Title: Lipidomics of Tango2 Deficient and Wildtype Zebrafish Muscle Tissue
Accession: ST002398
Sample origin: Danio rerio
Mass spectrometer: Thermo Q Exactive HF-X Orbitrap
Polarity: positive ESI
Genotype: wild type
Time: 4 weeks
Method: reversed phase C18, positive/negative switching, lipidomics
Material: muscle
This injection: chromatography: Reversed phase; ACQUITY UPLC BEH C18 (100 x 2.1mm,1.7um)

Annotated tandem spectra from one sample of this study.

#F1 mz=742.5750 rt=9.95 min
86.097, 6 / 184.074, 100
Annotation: ether phosphatidylcholine; PC O-34:3; C42H80NO7P; [M+H]+. Only the total of carbons and double bonds is known.
Annotated peaks: m/z 184.074 C5H15NO4P+ | m/z 86.097 C5H12N+

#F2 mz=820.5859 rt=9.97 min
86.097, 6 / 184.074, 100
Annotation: Ion formula C47H83NO8P+; adduct and structure open. Likely class: Glycerophospholipids. Estimated probability 0.99.
Annotated peaks: m/z 184.074 C5H15NO4P+ | m/z 86.097 C5H12N+

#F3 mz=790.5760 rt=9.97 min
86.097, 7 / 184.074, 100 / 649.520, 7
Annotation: ether phosphatidylcholine; PC O-38:7; C46H80NO7P; [M+H]+.
Annotated peaks: m/z 184.074 C5H15NO4P+ | m/z 86.097 C5H12N+

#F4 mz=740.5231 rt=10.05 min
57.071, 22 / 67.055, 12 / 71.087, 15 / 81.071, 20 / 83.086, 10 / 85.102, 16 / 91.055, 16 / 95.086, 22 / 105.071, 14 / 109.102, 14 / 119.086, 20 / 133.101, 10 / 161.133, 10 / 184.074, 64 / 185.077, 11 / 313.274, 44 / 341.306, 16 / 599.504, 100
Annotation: Ion formula C41H75NO8P+; adduct and structure open. Likely class: Glycerophospholipids. Estimated probability 1.00.
Annotated peaks: m/z 599.504 C39H67O4+ | m/z 341.306 C21H41O3+ | m/z 313.274 C19H37O3+ | m/z 184.074 C5H15NO4P+ | m/z 161.133 C12H17+ | m/z 133.101 C10H13+ | m/z 119.086 C9H11+ | m/z 109.102 C8H13+ | m/z 105.071 C8H9+ | m/z 95.086 C7H11+ | m/z 91.055 C7H7+ | m/z 85.102 C6H13+ | m/z 83.086 C6H11+ | m/z 81.071 C6H9+ | m/z 71.087 C5H11+ | m/z 67.055 C5H7+ | m/z 57.071 C4H9+

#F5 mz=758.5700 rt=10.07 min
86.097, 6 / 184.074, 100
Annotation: Level 3: PC 34:2 | C42H80NO8P | [M+H]+. Sum composition; the individual chains are not resolved.
Annotated peaks: m/z 184.074 C5H15NO4P+ | m/z 86.097 C5H12N+

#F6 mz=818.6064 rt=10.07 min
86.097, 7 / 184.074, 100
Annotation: Lipid: PC O-40:7 (C48H84NO7P, [M+H]+). Only the total of carbons and double bonds is known.
Annotated peaks: m/z 184.074 C5H15NO4P+ | m/z 86.097 C5H12N+

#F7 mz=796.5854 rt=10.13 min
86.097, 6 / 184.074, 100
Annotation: Ion formula C45H83NO8P+; adduct and structure open. Estimated probability 1.00.
Annotated peaks: m/z 184.074 C5H15NO4P+ | m/z 86.097 C5H12N+

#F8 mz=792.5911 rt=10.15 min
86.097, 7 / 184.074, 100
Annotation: ether phosphatidylcholine; PC O-38:6; C46H82NO7P; [M+H]+. Only the total of carbons and double bonds is known.
Annotated peaks: m/z 184.074 C5H15NO4P+ | m/z 86.097 C5H12N+

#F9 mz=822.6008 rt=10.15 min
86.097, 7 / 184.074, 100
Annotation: Ion formula C47H85NO8P+; adduct and structure open. Likely class: Glycerophospholipids. Estimated probability 0.99.
Annotated peaks: m/z 184.074 C5H15NO4P+ | m/z 86.097 C5H12N+

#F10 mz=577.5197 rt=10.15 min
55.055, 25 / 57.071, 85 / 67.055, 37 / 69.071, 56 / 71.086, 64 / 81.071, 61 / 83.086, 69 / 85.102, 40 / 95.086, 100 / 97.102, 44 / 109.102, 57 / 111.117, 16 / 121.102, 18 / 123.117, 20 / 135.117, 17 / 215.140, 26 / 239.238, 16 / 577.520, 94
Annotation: Ion formula C37H69O4+; adduct and structure open. Likely class: Glycerolipids. Estimated probability 1.00.
Annotated peaks: m/z 577.520 C37H69O4+ precursor | m/z 239.238 C16H31O+ | m/z 135.117 C10H15+ | m/z 123.117 C9H15+ | m/z 121.102 C9H13+ | m/z 111.117 C8H15+ | m/z 109.102 C8H13+ | m/z 97.102 C7H13+ | m/z 95.086 C7H11+ | m/z 85.102 C6H13+ | m/z 83.086 C6H11+ | m/z 81.071 C6H9+ | m/z 71.086 C5H11+ | m/z 69.071 C5H9+ | m/z 67.055 C5H7+ | m/z 57.071 C4H9+ | m/z 55.055 C4H7+

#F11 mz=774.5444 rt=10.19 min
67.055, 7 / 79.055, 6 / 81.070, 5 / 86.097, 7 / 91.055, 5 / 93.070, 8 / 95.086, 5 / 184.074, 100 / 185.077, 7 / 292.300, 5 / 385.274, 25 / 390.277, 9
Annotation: Ion formula C45H77NO7P+; adduct and structure open. Estimated probability 0.99.
Annotated peaks: m/z 184.074 C5H15NO4P+ | m/z 95.086 C7H11+ | m/z 93.070 C7H9+ | m/z 91.055 C7H7+ | m/z 86.097 C5H12N+ | m/z 81.070 C6H9+ | m/z 79.055 C6H7+ | m/z 67.055 C5H7+

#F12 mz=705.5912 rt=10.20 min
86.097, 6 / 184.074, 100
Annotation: Lipid: SM 34:0;O2 (C39H81N2O6P, [M+H]+). Sum composition; the individual chains are not resolved.
Annotated peaks: m/z 184.074 C5H15NO4P+ | m/z 86.097 C5H12N+

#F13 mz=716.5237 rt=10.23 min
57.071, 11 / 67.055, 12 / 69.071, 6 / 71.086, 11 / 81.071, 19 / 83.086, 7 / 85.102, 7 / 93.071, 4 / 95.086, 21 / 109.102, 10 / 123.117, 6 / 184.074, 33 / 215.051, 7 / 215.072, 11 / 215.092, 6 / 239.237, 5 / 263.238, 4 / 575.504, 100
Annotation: Ion formula C39H75NO8P+; adduct and structure open. Likely class: Glycerophospholipids. Estimated probability 1.00.
Annotated peaks: m/z 575.504 C37H67O4+ | m/z 263.238 C18H31O+ | m/z 239.237 C16H31O+ | m/z 215.092 C10H15O5+ | m/z 215.072 C13H11O3+ | m/z 184.074 C5H15NO4P+ | m/z 123.117 C9H15+ | m/z 109.102 C8H13+ | m/z 95.086 C7H11+ | m/z 93.071 C7H9+ | m/z 85.102 C6H13+ | m/z 83.086 C6H11+ | m/z 81.071 C6H9+ | m/z 71.086 C5H11+ | m/z 69.071 C5H9+ | m/z 67.055 C5H7+ | m/z 57.071 C4H9+

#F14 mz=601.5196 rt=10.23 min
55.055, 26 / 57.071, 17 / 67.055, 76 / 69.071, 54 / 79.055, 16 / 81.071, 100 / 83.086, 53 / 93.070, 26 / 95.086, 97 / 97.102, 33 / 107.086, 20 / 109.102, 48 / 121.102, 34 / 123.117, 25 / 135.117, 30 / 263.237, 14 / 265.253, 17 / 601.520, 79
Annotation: Ion formula C39H69O4+; adduct and structure open. Likely class: Glycerolipids. Estimated probability 0.99.
Annotated peaks: m/z 601.520 C39H69O4+ precursor | m/z 265.253 C18H33O+ | m/z 135.117 C10H15+ | m/z 123.117 C9H15+ | m/z 121.102 C9H13+ | m/z 109.102 C8H13+ | m/z 107.086 C8H11+ | m/z 97.102 C7H13+ | m/z 95.086 C7H11+ | m/z 93.070 C7H9+ | m/z 83.086 C6H11+ | m/z 81.071 C6H9+ | m/z 79.055 C6H7+ | m/z 69.071 C5H9+ | m/z 67.055 C5H7+ | m/z 57.071 C4H9+ | m/z 55.055 C4H7+

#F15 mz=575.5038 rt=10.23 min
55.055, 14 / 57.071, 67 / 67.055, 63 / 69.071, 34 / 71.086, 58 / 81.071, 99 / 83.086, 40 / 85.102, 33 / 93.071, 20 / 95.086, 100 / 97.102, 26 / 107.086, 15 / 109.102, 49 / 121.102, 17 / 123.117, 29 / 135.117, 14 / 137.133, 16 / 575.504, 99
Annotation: Ion formula C37H67O4+; adduct and structure open. Likely class: Glycerolipids. Estimated probability 1.00.
Annotated peaks: m/z 575.504 C37H67O4+ precursor | m/z 137.133 C10H17+ | m/z 135.117 C10H15+ | m/z 123.117 C9H15+ | m/z 121.102 C9H13+ | m/z 109.102 C8H13+ | m/z 107.086 C8H11+ | m/z 97.102 C7H13+ | m/z 95.086 C7H11+ | m/z 93.071 C7H9+ | m/z 85.102 C6H13+ | m/z 83.086 C6H11+ | m/z 81.071 C6H9+ | m/z 71.086 C5H11+ | m/z 69.071 C5H9+ | m/z 67.055 C5H7+ | m/z 57.071 C4H9+ | m/z 55.055 C4H7+

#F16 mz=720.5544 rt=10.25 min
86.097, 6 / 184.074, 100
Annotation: Ion formula C39H79NO8P+; adduct and structure open. Likely class: Glycerophospholipids. Estimated probability 1.00.
Annotated peaks: m/z 184.074 C5H15NO4P+ | m/z 86.097 C5H12N+

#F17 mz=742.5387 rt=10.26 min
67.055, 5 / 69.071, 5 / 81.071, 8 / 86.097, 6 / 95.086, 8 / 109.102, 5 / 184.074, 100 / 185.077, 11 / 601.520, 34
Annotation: Ion formula C39H78NNaO8P+; adduct and structure open. Likely class: Glycerophospholipids. This ion alone may not settle the call. Estimated probability 0.98.
Annotated peaks: m/z 601.520 C37H70NaO4+ | m/z 109.102 C8H13+ | m/z 95.086 C7H11+ | m/z 86.097 C5H12N+ | m/z 81.071 C6H9+ | m/z 69.071 C5H9+ | m/z 67.055 C5H7+

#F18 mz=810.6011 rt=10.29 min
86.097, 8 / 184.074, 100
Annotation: Level 3: PC 38:4 | C46H84NO8P | [M+H]+.
Annotated peaks: m/z 184.074 C5H15NO4P+ | m/z 86.097 C5H12N+

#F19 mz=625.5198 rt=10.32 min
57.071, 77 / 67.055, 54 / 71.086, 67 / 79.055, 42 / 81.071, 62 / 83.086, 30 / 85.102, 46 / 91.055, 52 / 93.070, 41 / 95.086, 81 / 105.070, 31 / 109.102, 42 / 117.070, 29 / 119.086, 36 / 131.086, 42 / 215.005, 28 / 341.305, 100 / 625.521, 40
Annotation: Ion formula C41H69O4+; adduct and structure open. Estimated probability 0.99.
Annotated peaks: m/z 625.521 C41H69O4+ precursor | m/z 341.305 C21H41O3+ | m/z 131.086 C10H11+ | m/z 119.086 C9H11+ | m/z 117.070 C9H9+ | m/z 109.102 C8H13+ | m/z 105.070 C8H9+ | m/z 95.086 C7H11+ | m/z 93.070 C7H9+ | m/z 91.055 C7H7+ | m/z 85.102 C6H13+ | m/z 83.086 C6H11+ | m/z 81.071 C6H9+ | m/z 79.055 C6H7+ | m/z 71.086 C5H11+ | m/z 67.055 C5H7+ | m/z 57.071 C4H9+

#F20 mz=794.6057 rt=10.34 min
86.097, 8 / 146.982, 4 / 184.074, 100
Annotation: C46H85NO7P+; most likely C46H84NO7P as [M+H]+. No structure assigned. Likely class: Glycerophospholipids. Estimated probability 0.96.
Annotated peaks: m/z 184.074 C5H15NO4P+ | m/z 86.097 C5H12N+

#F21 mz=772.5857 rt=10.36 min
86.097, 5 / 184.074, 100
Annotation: Ion formula C43H83NO8P+; adduct and structure open. Likely class: Glycerophospholipids. Estimated probability 1.00.
Annotated peaks: m/z 184.074 C5H15NO4P+ | m/z 86.097 C5H12N+

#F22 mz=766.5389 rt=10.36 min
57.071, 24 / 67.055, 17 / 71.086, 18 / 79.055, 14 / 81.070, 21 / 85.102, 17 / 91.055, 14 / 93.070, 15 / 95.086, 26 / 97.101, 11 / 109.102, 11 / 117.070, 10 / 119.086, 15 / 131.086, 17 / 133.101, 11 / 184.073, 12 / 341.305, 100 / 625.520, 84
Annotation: Ion formula C43H77NO8P+; adduct and structure open. Estimated probability 1.00.
Annotated peaks: m/z 341.305 C21H41O3+ | m/z 184.073 C9H12O4+• | m/z 133.101 C10H13+ | m/z 131.086 C10H11+ | m/z 119.086 C9H11+ | m/z 117.070 C9H9+ | m/z 109.102 C8H13+ | m/z 97.101 C7H13+ | m/z 95.086 C7H11+ | m/z 93.070 C7H9+ | m/z 91.055 C7H7+ | m/z 85.102 C6H13+ | m/z 81.070 C6H9+ | m/z 79.055 C6H7+ | m/z 71.086 C5H11+ | m/z 67.055 C5H7+ | m/z 57.071 C4H9+

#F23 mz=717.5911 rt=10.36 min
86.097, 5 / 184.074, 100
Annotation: Lipid: SM 35:1;O2 (C40H81N2O6P, [M+H]+).
Annotated peaks: m/z 184.074 C5H15NO4P+ | m/z 86.097 C5H12N+

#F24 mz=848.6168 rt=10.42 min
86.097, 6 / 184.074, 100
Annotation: Ion formula C49H87NO8P+; adduct and structure open. Estimated probability 0.99.
Annotated peaks: m/z 184.074 C5H15NO4P+ | m/z 86.097 C5H12N+

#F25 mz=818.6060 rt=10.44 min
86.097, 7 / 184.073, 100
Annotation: ether phosphatidylcholine; PC O-40:7; C48H84NO7P; [M+H]+. Only the total of carbons and double bonds is known.
Annotated peaks: m/z 184.073 C5H15NO4P+ | m/z 86.097 C5H12N+

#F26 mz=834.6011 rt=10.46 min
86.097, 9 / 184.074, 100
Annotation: [M+H]+ of PC 40:6, C48H84NO8P. Estimated probability 0.98.
Annotated peaks: m/z 184.074 C5H15NO4P+ | m/z 86.097 C5H12N+

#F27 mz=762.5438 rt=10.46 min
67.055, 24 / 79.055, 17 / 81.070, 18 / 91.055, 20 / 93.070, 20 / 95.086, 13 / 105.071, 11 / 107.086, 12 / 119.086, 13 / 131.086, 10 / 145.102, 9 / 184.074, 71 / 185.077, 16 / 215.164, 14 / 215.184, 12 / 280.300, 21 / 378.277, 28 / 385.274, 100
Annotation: Lipid: PC O-36:7 (C44H76NO7P, [M+H]+). Sum composition; the individual chains are not resolved.
Annotated peaks: m/z 378.277 C19H41NO4P+ | m/z 280.300 C19H38N+ | m/z 184.074 C5H15NO4P+ | m/z 145.102 C11H13+ | m/z 131.086 C10H11+ | m/z 119.086 C9H11+ | m/z 107.086 C8H11+ | m/z 105.071 C8H9+ | m/z 95.086 C7H11+ | m/z 93.070 C7H9+ | m/z 91.055 C7H7+ | m/z 81.070 C6H9+ | m/z 79.055 C6H7+ | m/z 67.055 C5H7+

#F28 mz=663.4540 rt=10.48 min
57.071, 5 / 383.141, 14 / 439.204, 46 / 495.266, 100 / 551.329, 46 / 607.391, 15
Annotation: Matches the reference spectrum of Tris(2,4-di-tert-butylphenyl)phosphate. Formula C42H63O4P, ion [M+H]+, structure CC(C)(C)c1ccc(OP(=O)(Oc2ccc(C(C)(C)C)cc2C(C)(C)C)Oc2ccc(C(C)(C)C)cc2C(C)(C)C)c(C(C)(C)C)c1.
Annotated peaks: m/z 495.266 C30H40O4P+ | m/z 439.204 C26H32O4P+ | m/z 383.141 C22H24O4P+

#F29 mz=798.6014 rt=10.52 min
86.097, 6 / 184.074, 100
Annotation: Best ion formula, uncertain: C45H85NO8P+.
Annotated peaks: m/z 184.074 C5H15NO4P+ | m/z 86.097 C5H12N+
